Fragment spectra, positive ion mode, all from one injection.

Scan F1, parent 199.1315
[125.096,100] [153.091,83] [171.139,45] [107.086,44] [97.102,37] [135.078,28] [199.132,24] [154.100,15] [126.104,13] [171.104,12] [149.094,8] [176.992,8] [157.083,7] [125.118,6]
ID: Composition C11H19O3+; not identified further. Estimated probability 1.00. RT = 4.3 min.
Annotated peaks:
97.102: C7H13+
107.086: C8H11+
125.096: C8H13O+
153.091: C9H13O2+
199.132: precursor

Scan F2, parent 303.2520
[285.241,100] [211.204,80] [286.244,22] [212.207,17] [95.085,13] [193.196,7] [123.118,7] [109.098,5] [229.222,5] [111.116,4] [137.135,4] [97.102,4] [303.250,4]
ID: C17H34O4, seen as [M+H]+: MG 14:0. Compound class: monoacylglycerol. RT = 6.4 min.
Annotated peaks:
95.085: C7H11+
111.116: C8H15+
193.196: C14H25+
211.204: C14H27O+
285.241: C17H33O3+
303.250: precursor

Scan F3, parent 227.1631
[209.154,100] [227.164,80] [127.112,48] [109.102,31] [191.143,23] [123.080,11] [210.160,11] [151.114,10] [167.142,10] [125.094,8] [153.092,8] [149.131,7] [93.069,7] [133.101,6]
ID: Composition C13H23O3+; not identified further. Estimated probability 1.00. RT = 3.0 min.
Annotated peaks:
93.069: C7H9+
109.102: C8H13+
123.080: C8H11O+
127.112: C8H15O+
133.101: C10H13+
153.092: C9H13O2+
167.142: C11H19O+
191.143: C13H19O+
209.154: C13H21O2+
227.164: precursor

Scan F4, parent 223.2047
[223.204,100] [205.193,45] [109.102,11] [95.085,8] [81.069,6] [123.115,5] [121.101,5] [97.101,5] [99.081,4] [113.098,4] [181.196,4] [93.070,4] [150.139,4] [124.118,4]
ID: Composition C15H27O+; not identified further. Estimated probability 1.00. RT = 6.9 min.
Ranked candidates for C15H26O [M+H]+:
Bisabolol, CC(C)=CCCC(C)(O)C1CC=C(C)CC1, p=0.43
Caryolan-1-ol, CC12CCCC(O)(C1)C1CC(C)(C)C1CC2, p=0.15
1,5,7,7-tetramethyltricyclo[4.4.1.02,8]undecan-5-ol, CC1(O)CCC2C3CCC2(C)CC1C3(C)C, p=0.03
not listed, p=0.39
Annotated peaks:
81.069: C6H9+
93.070: C7H9+
95.085: C7H11+
97.101: C7H13+
99.081: C6H11O+
109.102: C8H13+
121.101: C9H13+
181.196: C13H25+
205.193: C15H25+
223.204: precursor

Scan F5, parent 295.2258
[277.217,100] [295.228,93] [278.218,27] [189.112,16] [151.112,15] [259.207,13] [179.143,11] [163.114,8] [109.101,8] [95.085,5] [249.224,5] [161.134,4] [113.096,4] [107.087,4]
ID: Composition C18H31O3+; not identified further. Likely class: Fatty Acyls. Estimated probability 1.00. RT = 4.2 min.
Annotated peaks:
95.085: C7H11+
109.101: C8H13+
113.096: C7H13O+
151.112: C10H15O+
179.143: C12H19O+
259.207: C18H27O+
277.217: C18H29O2+
295.228: precursor

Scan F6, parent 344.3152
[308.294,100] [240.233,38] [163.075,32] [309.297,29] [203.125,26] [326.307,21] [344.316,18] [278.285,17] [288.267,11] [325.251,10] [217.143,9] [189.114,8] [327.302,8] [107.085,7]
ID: C20H42NO3+; most likely C20H41NO3 as [M+H]+. No structure assigned. Estimated probability 0.82. RT = 5.5 min.
Annotated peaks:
107.085: C8H11+
240.233: C15H30NO+
278.285: C19H36N+
308.294: C20H38NO+
326.307: C20H40NO2+
344.316: precursor

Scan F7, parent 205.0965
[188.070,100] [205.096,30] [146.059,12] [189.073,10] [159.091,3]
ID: Composition C11H13N2O2+; not identified further. Likely class: Indoles and derivatives. Estimated probability 1.00. RT = 1.4 min.
Annotated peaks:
146.059: C9H8NO+
188.070: C11H10NO2+
205.096: precursor

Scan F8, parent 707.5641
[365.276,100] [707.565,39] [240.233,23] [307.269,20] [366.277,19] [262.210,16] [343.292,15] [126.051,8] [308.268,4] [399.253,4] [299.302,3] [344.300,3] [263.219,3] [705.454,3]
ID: Composition C38H76N4NaO6+; not identified further. Likely class: Carboxylic acids and derivatives. Estimated probability 0.98. RT = 4.7 min.
Annotated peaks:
240.233: C15H30NO+
262.210: C12H28N3O3+
307.269: C14H35N4O3+
707.565: precursor

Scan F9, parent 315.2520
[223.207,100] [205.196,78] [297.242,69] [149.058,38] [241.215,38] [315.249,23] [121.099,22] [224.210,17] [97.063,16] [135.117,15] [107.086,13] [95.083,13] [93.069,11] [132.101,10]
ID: C18H35O4+; most likely C18H34O4 as [M+H]+. No structure assigned. Likely class: Glycerolipids. Estimated probability 0.92. RT = 6.4 min.
Annotated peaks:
93.069: C7H9+
107.086: C8H11+
135.117: C10H15+
205.196: C15H25+
223.207: C15H27O+
241.215: C15H29O2+
297.242: C18H33O3+
315.249: precursor

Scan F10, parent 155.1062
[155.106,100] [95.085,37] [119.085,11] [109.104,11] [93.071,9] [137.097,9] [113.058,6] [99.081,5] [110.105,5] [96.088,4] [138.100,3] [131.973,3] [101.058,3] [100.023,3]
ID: C9H15O2+; most likely C9H14O2 as [M+H]+. No structure assigned. Likely class: Lactones. Estimated probability 0.94. RT = 3.6 min.
Annotated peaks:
93.071: C7H9+
95.085: C7H11+
99.081: C6H11O+
113.058: C6H9O2+
119.085: C9H11+
137.097: C9H13O+
155.106: precursor

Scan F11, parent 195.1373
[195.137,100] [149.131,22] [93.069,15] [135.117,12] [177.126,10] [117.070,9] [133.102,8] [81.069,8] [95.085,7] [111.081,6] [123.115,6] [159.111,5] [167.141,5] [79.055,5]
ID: Composition C12H19O2+; not identified further. Estimated probability 1.00. RT = 4.2 min.
Annotated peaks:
79.055: C6H7+
81.069: C6H9+
93.069: C7H9+
95.085: C7H11+
111.081: C7H11O+
117.070: C9H9+
123.115: C9H15+
133.102: C10H13+
135.117: C10H15+
149.131: C11H17+
177.126: C12H17O+
195.137: precursor

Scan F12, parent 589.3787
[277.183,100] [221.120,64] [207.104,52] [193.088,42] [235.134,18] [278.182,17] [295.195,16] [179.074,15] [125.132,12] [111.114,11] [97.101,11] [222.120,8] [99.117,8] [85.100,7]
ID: Composition C28H61O8S2+; not identified further. Estimated probability 0.96. RT = 4.8 min.
Annotated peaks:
85.100: C6H13+
97.101: C7H13+
99.117: C7H15+
125.132: C9H17+
179.074: C7H15O3S+
193.088: C8H17O3S+
207.104: C9H19O3S+
221.120: C10H21O3S+
277.183: C14H29O3S+
295.195: C14H31O4S+

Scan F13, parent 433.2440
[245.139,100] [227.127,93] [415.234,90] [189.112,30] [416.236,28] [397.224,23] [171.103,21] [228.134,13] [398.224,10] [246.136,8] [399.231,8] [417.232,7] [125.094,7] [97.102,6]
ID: Ion formula probably C21H37O9+. RT = 4.3 min.
Annotated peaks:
97.102: C7H13+
189.112: C9H17O4+
227.127: C12H19O4+
245.139: C12H21O5+
397.224: C21H33O7+
415.234: C21H35O8+

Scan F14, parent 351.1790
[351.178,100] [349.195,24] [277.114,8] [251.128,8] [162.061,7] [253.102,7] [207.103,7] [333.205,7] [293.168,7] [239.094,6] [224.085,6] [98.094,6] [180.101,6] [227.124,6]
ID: Not annotated. RT = 3.2 min

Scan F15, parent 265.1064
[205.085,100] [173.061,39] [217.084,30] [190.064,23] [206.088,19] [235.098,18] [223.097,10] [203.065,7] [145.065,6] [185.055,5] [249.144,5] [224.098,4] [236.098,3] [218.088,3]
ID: Composition C14H17O5+; not identified further. Estimated probability 1.00. RT = 3.6 min.
Annotated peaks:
145.065: C10H9O+
173.061: C11H9O2+
205.085: C12H13O3+
217.084: C13H13O3+
223.097: C12H15O4+

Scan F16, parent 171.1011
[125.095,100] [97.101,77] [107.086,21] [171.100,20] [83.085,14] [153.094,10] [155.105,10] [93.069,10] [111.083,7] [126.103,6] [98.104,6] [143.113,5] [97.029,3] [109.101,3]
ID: Composition C9H15O3+; not identified further. Estimated probability 0.98. RT = 3.1 min.
Annotated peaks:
83.085: C6H11+
93.069: C7H9+
97.101: C7H13+
107.086: C8H11+
125.095: C8H13O+
171.100: precursor

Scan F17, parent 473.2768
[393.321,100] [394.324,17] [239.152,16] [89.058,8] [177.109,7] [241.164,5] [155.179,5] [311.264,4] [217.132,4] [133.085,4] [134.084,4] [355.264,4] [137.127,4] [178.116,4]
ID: Composition C21H45O9S+; not identified further. Another ion of the same compound would help confirm this. Estimated probability 0.91. RT = 5.8 min.
Annotated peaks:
155.179: C11H23+
393.321: C21H45O6+

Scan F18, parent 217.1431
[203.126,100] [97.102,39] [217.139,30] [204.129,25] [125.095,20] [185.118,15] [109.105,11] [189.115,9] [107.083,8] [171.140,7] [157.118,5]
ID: C11H21O4+; most likely C11H20O4 as [M+H]+. No structure assigned. Estimated probability 0.97. RT = 4.9 min.
Ranked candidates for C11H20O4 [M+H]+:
Dimethyl azelate, COC(=O)CCCCCCCC(=O)OC, p=0.41
Undecanedioic acid, O=C(O)CCCCCCCCCC(=O)O, p=0.06
10-Methoxy-10-oxodecanoic acid, COC(=O)CCCCCCCCC(=O)O, p=0.04
not listed, p=0.49
Annotated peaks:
97.102: C7H13+
125.095: C8H13O+
185.118: C10H17O3+
203.126: C10H19O4+

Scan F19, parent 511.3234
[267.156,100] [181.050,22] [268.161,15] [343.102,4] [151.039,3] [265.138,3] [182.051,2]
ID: Composition C26H48NaO8+; not identified further. Estimated probability 0.98. RT = 2.9 min.
Annotated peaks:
181.050: C9H9O4+
267.156: C13H24NaO4+

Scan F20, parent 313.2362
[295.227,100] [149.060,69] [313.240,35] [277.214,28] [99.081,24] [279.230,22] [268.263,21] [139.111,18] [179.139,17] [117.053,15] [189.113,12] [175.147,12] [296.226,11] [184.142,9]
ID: C18H33O4+; most likely C18H32O4 as [M+H]+. No structure assigned. Estimated probability 0.81. RT = 5.6 min.
Annotated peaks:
99.081: C6H11O+
117.053: C5H9O3+
139.111: C9H15O+
149.060: C9H9O2+
189.113: C9H17O4+
277.214: C18H29O2+
295.227: C18H31O3+
313.240: precursor

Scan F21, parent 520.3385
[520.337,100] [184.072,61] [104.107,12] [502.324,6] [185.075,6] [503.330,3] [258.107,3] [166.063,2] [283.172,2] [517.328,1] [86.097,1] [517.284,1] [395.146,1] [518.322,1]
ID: Level 3: LPC 18:2 | C26H50NO7P | [M+H]+. RT = 5.7 min.
Annotated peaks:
104.107: C5H14NO+
166.063: C5H13NO3P+
184.072: C5H15NO4P+
520.337: precursor

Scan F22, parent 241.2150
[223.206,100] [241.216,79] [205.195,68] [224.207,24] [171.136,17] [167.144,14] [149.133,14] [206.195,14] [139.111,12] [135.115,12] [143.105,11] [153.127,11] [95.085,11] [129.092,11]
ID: C15H29O2+; most likely C15H28O2 as [M+H]+. No structure assigned. Estimated probability 0.94. RT = 6.9 min.
Annotated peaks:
95.085: C7H11+
129.092: C7H13O2+
139.111: C9H15O+
153.127: C10H17O+
167.144: C11H19O+
171.136: C10H19O2+
205.195: C15H25+
223.206: C15H27O+
241.216: precursor

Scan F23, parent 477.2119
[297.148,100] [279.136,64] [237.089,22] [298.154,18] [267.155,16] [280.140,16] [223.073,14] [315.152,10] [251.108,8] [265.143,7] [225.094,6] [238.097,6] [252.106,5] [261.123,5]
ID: C25H33O9+; most likely C25H32O9 as [M+H]+. No structure assigned. Estimated probability 0.95. RT = 3.3 min.
Annotated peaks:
237.089: C16H13O2+
251.108: C17H15O2+
265.143: C15H21O4+
279.136: C19H19O2+
297.148: C19H21O3+

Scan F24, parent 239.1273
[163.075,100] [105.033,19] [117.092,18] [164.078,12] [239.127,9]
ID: C13H19O4+; most likely C13H18O4 as [M+H]+. No structure assigned. Likely class: Benzene and substituted derivatives. Estimated probability 0.99. RT = 4.1 min.
Ranked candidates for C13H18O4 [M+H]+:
1-(2-hydroxypropoxy)propan-2-yl benzoate, CC(O)COCC(C)OC(=O)c1ccccc1, p=0.30
3-(3-hydroxypropoxy)propyl benzoate, O=C(OCCCOCCCO)c1ccccc1, p=0.12
2-(2-hydroxypropoxy)propyl benzoate, CC(O)COC(C)COC(=O)c1ccccc1, p=0.06
1-(1-hydroxypropan-2-yloxy)propan-2-yl benzoate, CC(CO)OCC(C)OC(=O)c1ccccc1, p=0.06
2-(1-hydroxypropan-2-yloxy)propyl benzoate, CC(CO)OC(C)COC(=O)c1ccccc1, p=0.03
not listed, p=0.43
Annotated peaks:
105.033: C7H5O+
117.092: C6H13O2+
163.075: C10H11O2+
239.127: precursor

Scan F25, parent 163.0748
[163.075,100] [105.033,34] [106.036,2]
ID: Composition C10H11O2+; not identified further. May be an in-source fragment. Estimated probability 1.00. RT = 6.2 min.
Annotated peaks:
105.033: C7H5O+
163.075: precursor

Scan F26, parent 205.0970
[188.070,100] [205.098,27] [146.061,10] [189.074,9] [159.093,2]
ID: [M+H]+ of Tryptophan (C11H12N2O2); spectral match. NC(Cc1c[nH]c2ccccc12)C(=O)O Ambiguous: O=C(O)CNCc1c[nH]c2ccccc12 fits too. Belongs to Organoheterocyclic compounds / Indoles and derivatives. RT = 0.8 min.
Annotated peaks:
159.093: C10H11N2+
188.070: C11H10NO2+
205.098: precursor

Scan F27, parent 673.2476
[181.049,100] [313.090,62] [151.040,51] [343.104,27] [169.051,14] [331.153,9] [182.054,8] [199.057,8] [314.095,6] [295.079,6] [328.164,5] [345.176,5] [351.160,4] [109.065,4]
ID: Composition C34H41O14+; not identified further. Likely class: Tannins. Estimated probability 0.93. RT = 3.5 min.
Annotated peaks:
181.049: C9H9O4+
295.079: C14H15O7+
313.090: C14H17O8+
331.153: C19H23O5+
343.104: C15H19O9+
345.176: C13H29O10+
351.160: C22H23O4+

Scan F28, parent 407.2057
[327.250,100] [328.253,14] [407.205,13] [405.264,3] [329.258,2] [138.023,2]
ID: C17H36NaO7S+; most likely C17H36O7S as [M+Na]+. No structure assigned. Likely class: Organic sulfuric acids and derivatives. Estimated probability 0.92. RT = 5.6 min.
Ranked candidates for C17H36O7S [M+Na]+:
2-[2-(2-undecoxyethoxy)ethoxy]ethyl hydrogen sulfate, CCCCCCCCCCCOCCOCCOCCOS(=O)(=O)O, p=0.46
not listed, p=0.54
Annotated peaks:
327.250: C17H36NaO4+
407.205: precursor

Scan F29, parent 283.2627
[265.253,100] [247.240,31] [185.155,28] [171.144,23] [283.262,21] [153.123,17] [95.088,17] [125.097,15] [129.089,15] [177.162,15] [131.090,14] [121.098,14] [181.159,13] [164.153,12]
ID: Composition C18H35O2+; not identified further. Likely class: Fatty Acyls. Estimated probability 1.00. RT = 6.5 min.
Ranked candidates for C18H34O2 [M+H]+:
5-tetradecyloxolan-2-one, CCCCCCCCCCCCCCC1CCC(=O)O1, p=0.07
not listed, p=0.93
Annotated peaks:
125.097: C8H13O+
181.159: C12H21O+
185.155: C11H21O2+
247.240: C18H31+
265.253: C18H33O+
283.262: precursor

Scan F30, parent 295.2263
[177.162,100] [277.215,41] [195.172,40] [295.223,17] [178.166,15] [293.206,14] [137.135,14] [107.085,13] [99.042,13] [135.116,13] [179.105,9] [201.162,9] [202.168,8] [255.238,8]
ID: Composition C18H31O3+; not identified further. Estimated probability 0.98. RT = 4.9 min.
Annotated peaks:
107.085: C8H11+
135.116: C10H15+
177.162: C13H21+
179.105: C11H15O2+
201.162: C15H21+
277.215: C18H29O2+

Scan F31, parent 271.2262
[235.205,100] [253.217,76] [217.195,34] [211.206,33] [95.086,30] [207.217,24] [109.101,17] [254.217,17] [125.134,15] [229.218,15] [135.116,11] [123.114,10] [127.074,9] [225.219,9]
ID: Composition C16H31O3+; not identified further. Estimated probability 0.99. RT = 6.3 min.
Annotated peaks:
95.086: C7H11+
109.101: C8H13+
127.074: C7H11O2+
135.116: C10H15+
211.206: C14H27O+
217.195: C16H25+
225.219: C15H29O+
229.218: C14H29O2+
235.205: C16H27O+
253.217: C16H29O2+

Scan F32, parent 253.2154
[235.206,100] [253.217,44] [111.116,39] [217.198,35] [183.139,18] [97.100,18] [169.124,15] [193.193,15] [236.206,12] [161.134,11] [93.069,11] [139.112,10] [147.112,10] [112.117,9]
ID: Composition C16H29O2+; not identified further. Estimated probability 0.99. RT = 6.8 min.
Annotated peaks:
93.069: C7H9+
97.100: C7H13+
111.116: C8H15+
139.112: C9H15O+
183.139: C11H19O2+
193.193: C14H25+
235.206: C16H27O+
253.217: precursor

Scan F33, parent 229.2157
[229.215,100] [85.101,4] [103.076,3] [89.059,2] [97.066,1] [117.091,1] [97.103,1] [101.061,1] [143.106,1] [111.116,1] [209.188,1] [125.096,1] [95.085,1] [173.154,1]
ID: Composition C14H29O2+; not identified further. Likely class: Fatty Acyls. Estimated probability 1.00. RT = 6.9 min.
Annotated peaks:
85.101: C6H13+
95.085: C7H11+
103.076: C5H11O2+
111.116: C8H15+
117.091: C6H13O2+
125.096: C8H13O+
143.106: C8H15O2+
173.154: C10H21O2+
229.215: precursor

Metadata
Species: Homo sapiens
Acquired on: maXis
Preparation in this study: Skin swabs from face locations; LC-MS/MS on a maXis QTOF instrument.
Material: facial skin swab
Time: day 1, 8 hours after first use
Treatment: Colgate facial cleanser
Title: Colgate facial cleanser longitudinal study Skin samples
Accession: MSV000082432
